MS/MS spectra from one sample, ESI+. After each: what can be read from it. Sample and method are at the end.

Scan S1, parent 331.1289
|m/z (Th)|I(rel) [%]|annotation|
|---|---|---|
|331.1282|100|C17H19N2O5+ (precursor)|
|314.1314|4||
|313.1479|6||
|313.1177|28|C17H17N2O4+ loss of H2O|
|303.1335|8|C16H19N2O4+ loss of CO|
|299.1387|8||
|299.1025|9|C16H15N2O4+ loss of CH4O|
|296.1244|4||
|295.1054|5||
|285.1226|17|C16H17N2O3+ loss of CH2O2|
|275.1389|5|C15H19N2O3+ loss of C2O2|
|271.1072|12|C15H15N2O3+ loss of C2H4O2|
|267.1387|4||
|257.1274|7||
|257.0919|8|C14H13N2O3+ loss of C3H6O2|
|243.1124|6|C14H15N2O2+ loss of C3H4O3|
|229.1002|6||
|215.0838|5||
|189.0664|4|C10H9N2O2+|
|162.0551|8|C9H8NO2+|
|161.0956|4|C11H13O+|
|151.0752|4|C9H11O2+|
|123.0802|4|C8H11O+|
|114.0662|8||
|109.0649|4|C7H9O+|
|107.0856|5|C8H11+|
|95.0492|4|C6H7O+|
|83.0492|4|C5H7O+|
Interpretation: Ion formula probably C17H19N2O5+. Confidence 0.67. Retention 309 s.

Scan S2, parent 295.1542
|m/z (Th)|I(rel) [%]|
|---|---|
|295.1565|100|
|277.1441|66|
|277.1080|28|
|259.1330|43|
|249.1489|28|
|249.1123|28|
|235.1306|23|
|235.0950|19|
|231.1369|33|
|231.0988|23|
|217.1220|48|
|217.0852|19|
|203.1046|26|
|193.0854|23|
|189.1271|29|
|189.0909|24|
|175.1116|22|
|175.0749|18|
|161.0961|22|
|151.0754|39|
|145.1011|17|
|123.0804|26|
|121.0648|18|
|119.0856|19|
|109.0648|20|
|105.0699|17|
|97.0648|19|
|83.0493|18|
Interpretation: Unknown. Retention 311 s.

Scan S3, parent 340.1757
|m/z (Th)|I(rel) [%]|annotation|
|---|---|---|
|340.1756|100|C17H26NO6+ (precursor)|
|308.1490|12|C16H22NO5+ loss of CH4O|
|294.1699|78|C16H24NO4+ loss of CH2O2|
|280.1541|11|C15H22NO4+ loss of C2H4O2|
|262.1436|22|C15H20NO3+ loss of C2H6O3|
|248.1280|7|C14H18NO3+ loss of C3H8O3|
|235.1328|9|C14H19O3+|
|234.1488|18|C14H20NO2+|
|230.1174|13|C14H16NO2+|
|207.1380|20|C13H19O2+|
|205.1223|9|C13H17O2+|
|203.1064|35|C13H15O2+|
|202.1224|25|C13H16NO+|
|179.1066|10|C11H15O2+|
|175.1117|40|C12H15O+|
|174.1275|6|C12H16N+|
|166.0862|14|C9H12NO2+|
|161.0960|16|C11H13O+|
|157.1011|8|C12H13+|
|155.1066|9|C9H15O2+|
|147.1167|9|C11H15+|
|147.0803|8|C10H11O+|
|140.0704|11|C7H10NO2+|
|133.1011|17|C10H13+|
|119.0855|14|C9H11+|
|95.0855|38|C7H11+|
|88.0394|7|C3H6NO2+|
|80.0496|20|C5H6N+|
Interpretation: Ion formula C17H26NO6+; adduct and structure open. Confidence 1.00. Retention 312 s.

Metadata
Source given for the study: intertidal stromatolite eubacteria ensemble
Mass spectrometer: Q Exactive
Material: pool water (dissolved organic matter)
Method: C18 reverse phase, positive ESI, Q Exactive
Setting: marine water
Site: S9
Extract: methanol (100%)
Study: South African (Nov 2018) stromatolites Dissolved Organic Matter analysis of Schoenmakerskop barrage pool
